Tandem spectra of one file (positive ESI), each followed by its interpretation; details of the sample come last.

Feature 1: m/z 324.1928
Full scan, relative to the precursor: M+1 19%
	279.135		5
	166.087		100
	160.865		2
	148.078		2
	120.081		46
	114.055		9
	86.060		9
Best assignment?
C16H26N3O4+; most likely C16H22N2O4 as [M+NH4]+. No structure assigned. (p = 0.74). Retention time: 4.7 min. Collision energy 30.
Structure candidates for C16H22N2O4 [M+NH4]+, most likely first: CCOC(=O)C(Cc1ccccc1)NC(=O)C(C)NC(C)=O (0.21); acetyl-phenylalanylvaline, CC(=O)NC(Cc1ccccc1)C(=O)NC(C(=O)O)C(C)C (0.03); something else (0.76)
Peak assignments: m/z 279.135 C14H19N2O4+ (C2H7N lost); m/z 166.087 C9H12NO2+; m/z 120.081 C8H10N+; m/z 114.055 C5H8NO2+; m/z 86.060 C4H8NO+

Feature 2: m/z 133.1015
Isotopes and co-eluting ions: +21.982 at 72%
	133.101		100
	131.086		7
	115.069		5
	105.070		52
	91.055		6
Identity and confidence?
Ion formula C10H13+; adduct and structure open. (p = 1.00). Retention time: 4.9 min. Collision energy 30.
Peak assignments: m/z 133.101 C10H13+ (precursor); m/z 105.070 C8H9+ (C2H4 lost); m/z 91.055 C7H7+ (C3H6 lost)

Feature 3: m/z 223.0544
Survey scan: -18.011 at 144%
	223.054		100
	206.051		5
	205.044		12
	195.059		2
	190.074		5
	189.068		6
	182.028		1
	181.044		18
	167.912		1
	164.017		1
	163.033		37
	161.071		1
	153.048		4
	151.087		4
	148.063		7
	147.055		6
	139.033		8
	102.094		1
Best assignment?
C10H11N2O2S+; most likely C10H10N2O2S as [M+H]+. No structure assigned. (p = 0.92). Retention time: 4.7 min. Collision energy 30.
Structure candidates for C10H10N2O2S [M+H]+, most likely first: N-(3-oxo-4H-1,4-benzothiazin-6-yl)acetamide, CC(=O)Nc1ccc2c(c1)NC(=O)CS2 (0.17); CC(=O)Nc1ccc2c(c1)SCC(=O)N2 (in silico) (0.08); something else (0.75)
Peak assignments: m/z 223.054 C10H11N2O2S+ (precursor); m/z 206.051 C10H10N2OS+•; m/z 205.044 C10H9N2OS+ (H2O lost); m/z 195.059 C9H11N2OS+ (CO lost); m/z 190.074 C10H10N2O2+•; m/z 181.044 C8H9N2OS+ (C2H2O lost); m/z 163.033 C8H7N2S+ (C2H4O2 lost); m/z 153.048 C7H9N2S+ (C3H2O2 lost); m/z 151.087 C8H11N2O+ (C2OS lost); m/z 148.063 C8H8N2O+•; m/z 147.055 C8H7N2O+ (C2H4OS lost); m/z 139.033 C6H7N2S+ (C4H4O2 lost)

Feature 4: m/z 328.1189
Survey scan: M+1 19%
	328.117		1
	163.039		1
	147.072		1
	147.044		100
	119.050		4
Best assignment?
Ion formula C18H18NO5+; adduct and structure open. (p = 0.99). Retention time: 4.7 min. Collision energy 30.
Peak assignments: m/z 328.117 C18H18NO5+ (precursor); m/z 147.044 C9H7O2+

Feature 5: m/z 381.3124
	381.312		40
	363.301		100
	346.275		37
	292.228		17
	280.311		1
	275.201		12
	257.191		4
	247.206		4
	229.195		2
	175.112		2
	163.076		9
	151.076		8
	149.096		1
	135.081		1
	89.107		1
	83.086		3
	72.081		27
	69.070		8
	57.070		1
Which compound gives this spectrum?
C22H41N2O3+; most likely C22H40N2O3 as [M+H]+. No structure assigned. (p = 0.94). Retention time: 4.9 min. Collision energy 30.
Peak assignments: m/z 381.312 C22H41N2O3+ (precursor); m/z 363.301 C22H39N2O2+ (H2O lost); m/z 346.275 C22H36NO2+ (H2O + NH3 lost); m/z 292.228 C18H30NO2+ (C4H11NO lost); m/z 163.076 C10H11O2+; m/z 151.076 C9H11O2+; m/z 72.081 C4H10N+; m/z 69.070 C5H9+

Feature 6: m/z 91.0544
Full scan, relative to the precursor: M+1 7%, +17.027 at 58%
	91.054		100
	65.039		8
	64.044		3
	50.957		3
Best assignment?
Ion formula C7H7+; adduct and structure open. (p = 0.91). Retention time: 5.0 min. Collision energy 30.
Peak assignments: m/z 91.054 C7H7+ (precursor); m/z 65.039 C5H5+ (C2H2 lost)

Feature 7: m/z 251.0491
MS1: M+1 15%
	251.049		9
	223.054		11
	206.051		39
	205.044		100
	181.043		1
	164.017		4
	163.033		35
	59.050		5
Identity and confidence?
C11H11N2O3S+; most likely C11H10N2O3S as [M+H]+. No structure assigned. (p = 0.86). Retention time: 4.7 min. Collision energy 30.
Peak assignments: m/z 251.049 C11H11N2O3S+ (precursor); m/z 223.054 C10H11N2O2S+ (CO lost); m/z 206.051 C10H10N2OS+•; m/z 205.044 C10H9N2OS+ (CH2O2 lost); m/z 164.017 C8H6NOS+ (C3H5NO2 lost); m/z 163.033 C8H7N2S+ (C3H4O3 lost); m/z 59.050 C3H7O+

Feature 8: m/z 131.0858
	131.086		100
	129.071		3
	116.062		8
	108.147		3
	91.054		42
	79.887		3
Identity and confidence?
Ion formula C10H11+; adduct and structure open. (p = 1.00). Retention time: 4.9 min. Collision energy 30.
Peak assignments: m/z 131.086 C10H11+ (precursor); m/z 116.062 C9H8+•; m/z 91.054 C7H7+ (C3H4 lost)

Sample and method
Species: Homo sapiens
Acquired on: Thermo Q Exactive Plus Orbitrap
Run details: time: time point 15; method: HILIC, positive mode; material: jejunum lumen supernatant; factor: Time point 15
Data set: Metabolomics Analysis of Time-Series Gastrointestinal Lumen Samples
